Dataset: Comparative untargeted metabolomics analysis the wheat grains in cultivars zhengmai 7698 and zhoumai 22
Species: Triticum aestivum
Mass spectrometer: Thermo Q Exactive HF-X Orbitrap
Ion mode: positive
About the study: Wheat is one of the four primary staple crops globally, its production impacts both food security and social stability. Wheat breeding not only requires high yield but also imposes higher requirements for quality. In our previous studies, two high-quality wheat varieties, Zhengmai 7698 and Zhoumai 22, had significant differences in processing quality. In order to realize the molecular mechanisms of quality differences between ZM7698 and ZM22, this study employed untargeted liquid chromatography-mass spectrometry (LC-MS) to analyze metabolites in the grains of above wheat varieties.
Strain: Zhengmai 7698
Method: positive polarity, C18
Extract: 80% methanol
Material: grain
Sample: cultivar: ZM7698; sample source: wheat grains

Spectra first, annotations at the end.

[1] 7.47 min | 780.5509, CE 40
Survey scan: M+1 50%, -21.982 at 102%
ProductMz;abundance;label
55.0549;6;C4H7+
56.0503;3;
57.0706;14;C4H9+
60.0816;3;
67.0550;18;C5H7+
69.0706;6;C5H9+
71.0738;13;
71.0862;9;C5H11+
79.0548;6;C6H7+
81.0705;21;C6H9+
83.0861;6;C6H11+
85.1017;5;C6H13+
86.0970;72;C5H12N+
91.0546;4;
93.0705;6;C7H9+
95.0860;18;C7H11+
107.0861;3;
109.1016;8;C8H13+
121.1014;2;
123.1172;5;C9H15+
125.0000;11;
133.1013;2;
146.9818;100;C2H5NaO4P+
184.0736;37;
216.9487;12;
300.9724;3;
465.2382;3;
575.5018;7;C35H68NaO4+
597.4858;57;
598.4900;3;
721.4778;58;C39H71NaO8P+ loss of C3H9N
722.4841;5;
780.5524;67;precursor
[2] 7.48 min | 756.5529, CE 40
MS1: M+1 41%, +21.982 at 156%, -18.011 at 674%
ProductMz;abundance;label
60.0814;4;
86.0970;22;C5H12N+
98.9848;2;
125.0000;17;C2H6O4P+
184.0737;100;C5H15NO4P+
185.0762;3;
213.8354;13;
213.8613;4;
300.9682;4;
756.5438;4;
[3] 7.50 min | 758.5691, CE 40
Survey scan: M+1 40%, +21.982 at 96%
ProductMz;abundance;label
60.0815;4;
86.0970;21;C5H12N+
125.0000;17;C2H6O4P+
184.0734;100;C5H15NO4P+
758.5690;4;precursor
[4] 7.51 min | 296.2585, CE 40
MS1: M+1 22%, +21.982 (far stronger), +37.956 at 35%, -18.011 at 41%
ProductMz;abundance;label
55.0187;9;C3H3O+
55.0550;15;C4H7+
56.9655;5;
57.0706;10;C4H9+
67.0549;27;C5H7+
69.0705;14;C5H9+
71.0861;5;C5H11+
73.0474;8;
79.0545;11;C6H7+
81.0704;42;C6H9+
83.0859;10;C6H11+
85.0653;5;C5H9O+
93.0705;14;C7H9+
95.0860;44;C7H11+
97.0651;6;C6H9O+
97.1015;7;C7H13+
107.0862;10;C8H11+
109.1014;22;C8H13+
111.0805;6;C7H11O+
121.1014;12;C9H13+
123.1169;11;C9H15+
125.0961;9;C8H13O+
133.1014;6;C10H13+
135.1169;10;C10H15+
147.1168;5;C11H15+
149.1325;7;C11H17+
261.2218;13;C18H29O+ loss of H2O + NH3
265.1484;7;
267.0002;19;
279.2318;100;C18H31O2+ loss of NH3
280.2353;10;
281.0510;7;
283.0305;42;
283.1577;19;
285.0445;13;
296.2581;51;precursor
[5] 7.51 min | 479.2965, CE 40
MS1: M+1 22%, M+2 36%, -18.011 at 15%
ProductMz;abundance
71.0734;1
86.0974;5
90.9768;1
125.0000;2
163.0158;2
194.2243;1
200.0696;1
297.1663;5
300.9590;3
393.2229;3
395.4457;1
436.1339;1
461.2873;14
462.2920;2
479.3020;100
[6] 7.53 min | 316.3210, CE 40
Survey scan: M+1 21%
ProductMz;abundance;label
57.0707;4;C4H9+
60.0452;1;
70.0658;7;
71.0862;2;C5H11+
85.1017;1;C6H13+
88.0762;10;
102.0917;3;
106.0866;6;
215.8227;2;
272.2942;1;
298.3103;6;C19H40NO+ loss of H2O
299.1982;8;
299.3138;1;
316.3208;100;precursor
[7] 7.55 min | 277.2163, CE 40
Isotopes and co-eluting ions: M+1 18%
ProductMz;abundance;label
55.0550;9;C4H7+
67.0549;14;C5H7+
69.0706;8;C5H9+
79.0548;34;C6H7+
81.0704;20;C6H9+
83.0861;5;C6H11+
91.0547;9;C7H7+
93.0703;51;C7H9+
95.0494;2;C6H7O+
95.0860;17;C7H11+
97.1014;2;C7H13+
105.0702;8;C8H9+
107.0859;29;C8H11+
109.1017;9;C8H13+
117.0700;2;C9H9+
119.0856;7;C9H11+
121.1013;32;C9H13+
123.1172;3;C9H15+
131.0850;3;C10H11+
133.1013;8;C10H13+
135.1168;31;C10H15+
145.1014;2;
147.1170;6;C11H15+
149.1326;15;C11H17+
159.1168;3;C12H15+
161.1325;4;C12H17+
163.1479;4;C12H19+
173.1319;3;
185.1328;2;
215.9795;4;
216.0048;2;
221.1529;3;
235.1680;3;
241.1958;2;C18H25+ loss of 2 H2O
259.2061;4;C18H27O+ loss of H2O
277.2164;100;precursor
[8] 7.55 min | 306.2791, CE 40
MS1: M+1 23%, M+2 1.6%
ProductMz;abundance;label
55.0550;5;C4H7+
67.0549;5;C5H7+
69.0706;4;C5H9+
79.0548;1;C6H7+
81.0705;4;C6H9+
83.0861;2;C6H11+
85.0528;1;
86.0603;1;C4H8NO+
93.0704;1;C7H9+
95.0860;3;C7H11+
97.1017;1;C7H13+
98.0605;9;C5H8NO+
107.0857;1;C8H11+
109.1016;1;C8H13+
111.0803;1;C7H11O+
112.0761;1;C6H10NO+
121.1009;1;C9H13+
140.1068;1;C8H14NO+
154.1227;1;C9H16NO+
196.1700;1;C12H22NO+
208.1700;1;C13H22NO+ loss of C7H14
214.1441;2;
222.1862;1;C14H24NO+ loss of C6H12
306.2788;100;precursor
[9] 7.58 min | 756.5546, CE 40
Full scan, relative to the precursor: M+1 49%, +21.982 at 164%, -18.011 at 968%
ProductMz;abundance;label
60.0815;3;
86.0970;21;C5H12N+
125.0001;16;C2H6O4P+
184.0736;100;C5H15NO4P+
216.0182;6;
216.0449;3;
756.5496;2;precursor
[10] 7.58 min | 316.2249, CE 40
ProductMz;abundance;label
57.0707;10;C4H9+
60.0452;3;C2H6NO+
70.0658;13;C4H8N+
71.0862;4;C5H11+
85.1019;2;C6H13+
88.0762;23;C4H10NO+
102.0917;5;C5H12NO+
106.0867;16;C4H12NO2+
216.7980;3;
272.2961;1;
298.3108;12;
299.1984;15;C18H28NaO2+ loss of NH3
316.2266;100;precursor
[11] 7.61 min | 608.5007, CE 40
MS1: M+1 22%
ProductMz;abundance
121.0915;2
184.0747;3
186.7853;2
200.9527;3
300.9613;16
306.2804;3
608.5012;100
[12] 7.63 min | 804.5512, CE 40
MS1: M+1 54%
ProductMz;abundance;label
67.0549;34;C5H7+
71.0736;11;
81.0705;30;C6H9+
86.0971;80;C5H12N+
95.0858;24;C7H11+
146.9817;100;C2H5NaO4P+
229.8591;12;
300.9501;63;
311.8584;10;
334.0465;12;
465.2411;14;
606.1981;13;
621.4872;58;
676.2348;13;
709.8690;28;
709.9935;14;
745.4782;41;C41H71NaO8P+ loss of C3H9N
[13] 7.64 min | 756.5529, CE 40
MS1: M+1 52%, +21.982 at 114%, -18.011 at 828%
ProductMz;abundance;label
60.0815;3;
71.0736;2;
86.0970;20;C5H12N+
125.0001;18;C2H6O4P+
184.0736;100;C5H15NO4P+
214.8395;4;
214.8657;8;
300.9670;3;
756.5480;4;precursor
[14] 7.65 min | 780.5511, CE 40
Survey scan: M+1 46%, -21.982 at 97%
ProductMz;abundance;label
55.0549;6;C4H7+
56.0501;3;
57.0707;12;C4H9+
67.0549;18;C5H7+
69.0706;7;C5H9+
71.0736;13;
71.0862;10;C5H11+
79.0547;6;C6H7+
81.0705;22;C6H9+
83.0859;6;C6H11+
85.1015;5;C6H13+
86.0970;67;C5H12N+
91.0545;3;
93.0701;5;C7H9+
95.0861;19;C7H11+
97.1016;2;
105.0705;3;
109.1016;7;C8H13+
121.1009;2;
123.1170;3;
125.0000;9;
133.1015;2;
146.9818;100;C2H5NaO4P+
184.0736;42;
300.9764;4;
575.4995;9;
597.4850;57;
598.4934;3;
721.4783;56;C39H71NaO8P+ loss of C3H9N
721.6239;2;
722.4811;6;
780.5524;67;precursor
[15] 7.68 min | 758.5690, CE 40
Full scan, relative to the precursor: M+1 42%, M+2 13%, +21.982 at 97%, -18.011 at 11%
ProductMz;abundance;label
60.0815;4;
71.0736;2;
86.0970;21;C5H12N+
125.0000;17;C2H6O4P+
184.0734;100;C5H15NO4P+
758.5709;4;precursor
[16] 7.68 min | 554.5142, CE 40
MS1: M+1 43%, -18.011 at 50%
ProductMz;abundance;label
55.0549;8;C4H7+
56.0504;2;
57.0707;2;
60.0452;15;C2H6NO+
67.0549;12;C5H7+
69.0705;9;C5H9+
70.0659;3;
79.0549;10;C6H7+
81.0704;13;C6H9+
83.0862;7;C6H11+
90.9772;9;
93.0703;12;C7H9+
95.0861;12;C7H11+
96.0811;3;
97.1016;4;
107.0860;7;C8H11+
109.1015;5;C8H13+
121.1012;10;C9H13+
135.1170;6;C10H15+
184.0740;4;
220.9359;3;
247.2425;2;
264.2681;11;
272.2607;7;
282.2798;14;C18H36NO+
288.9223;6;
300.9400;3;
300.9812;6;
350.8923;5;
377.3383;3;
418.8797;5;
518.4911;4;
536.4085;2;
536.5040;100;C34H66NO3+ loss of H2O
537.5064;7;
554.5179;10;precursor
[17] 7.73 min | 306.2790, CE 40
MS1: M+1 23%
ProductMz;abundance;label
55.0186;1;C3H3O+
55.0550;5;C4H7+
57.0707;1;C4H9+
67.0550;5;C5H7+
69.0706;4;C5H9+
79.0549;1;C6H7+
81.0705;4;C6H9+
83.0861;1;C6H11+
85.0527;1;
86.0606;1;C4H8NO+
93.0705;1;C7H9+
95.0860;3;C7H11+
97.1016;1;C7H13+
98.0605;9;C5H8NO+
107.0857;1;C8H11+
109.1016;1;C8H13+
112.0759;1;C6H10NO+
140.1068;1;C8H14NO+
154.1227;1;C9H16NO+
168.1387;1;C10H18NO+
196.1703;1;C12H22NO+
208.1699;1;C13H22NO+ loss of C7H14
222.1856;1;C14H24NO+ loss of C6H12
306.2787;100;precursor
[18] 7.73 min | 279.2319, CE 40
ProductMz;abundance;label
55.0550;25;C4H7+
57.0707;19;C4H9+
67.0549;85;C5H7+
69.0706;34;C5H9+
79.0549;22;C6H7+
80.9484;24;
81.0705;100;C6H9+
82.0737;19;
83.0862;21;C6H11+
84.9602;23;
91.0547;12;C7H7+
93.0704;31;C7H9+
95.0860;94;C7H11+
96.0894;23;
97.1016;12;C7H13+
107.0858;22;C8H11+
109.1015;50;C8H13+
110.1049;12;
121.1014;24;C9H13+
123.1170;31;C9H15+
133.1014;13;C10H13+
135.1169;19;C10H15+
137.1325;14;C10H17+
149.0235;71;
149.1324;15;C11H17+
158.9279;24;
201.0467;31;
219.0571;36;
232.9284;34;
244.2148;26;
245.2270;17;
250.9394;16;
261.2211;20;C18H29O+ loss of H2O
262.2250;56;
263.2368;26;
279.2318;75;precursor

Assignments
1 (780.5509): The ion is C42H80NNaO8P+. Likely class: Glycerophospholipids.
2 (756.5529): PC 34:3, C42H78NO8P, [M+H]+; phosphatidylcholine by its class-specific fragments.
3 (758.5691): [M+H]+ of PC 34:2, C42H80NO8P (rule-based lipid annotation). Sum composition; the individual chains are not resolved.
4 (296.2585): The ion is C18H34NO2+.
5 (479.2965): Unassigned.
6 (316.3210): The ion is C19H42NO2+.
7 (277.2163): The ion is C18H29O2+. Confidence 1.00.
8 (306.2791): The ion is C20H36NO+. May be an in-source fragment. Confidence 0.99.
9 (756.5546): phosphatidylcholine; PC 34:3; C42H78NO8P; [M+H]+.
10 (316.2249): The ion is C18H31NNaO2+. Another ion of the same compound would help confirm this.
11 (608.5007): Unassigned.
12 (804.5512): Ion C44H80NNaO8P+, likely [M+Na]+ of C44H80NO8P; structure open. Likely class: Glycerophospholipids.
13 (756.5529): [M+H]+ of PC 34:3, C42H78NO8P (rule-based lipid annotation). Sum composition; the individual chains are not resolved.
14 (780.5511): The ion is C42H80NNaO8P+.
15 (758.5690): phosphatidylcholine; PC 34:2; C42H80NO8P; [M+H]+.
16 (554.5142): The ion is C34H68NO4+. Confidence 1.00.
17 (306.2790): The ion is C20H36NO+. Confidence 0.99.
18 (279.2319): The ion is C18H31O2+. Likely class: Fatty Acyls. May be an in-source fragment.
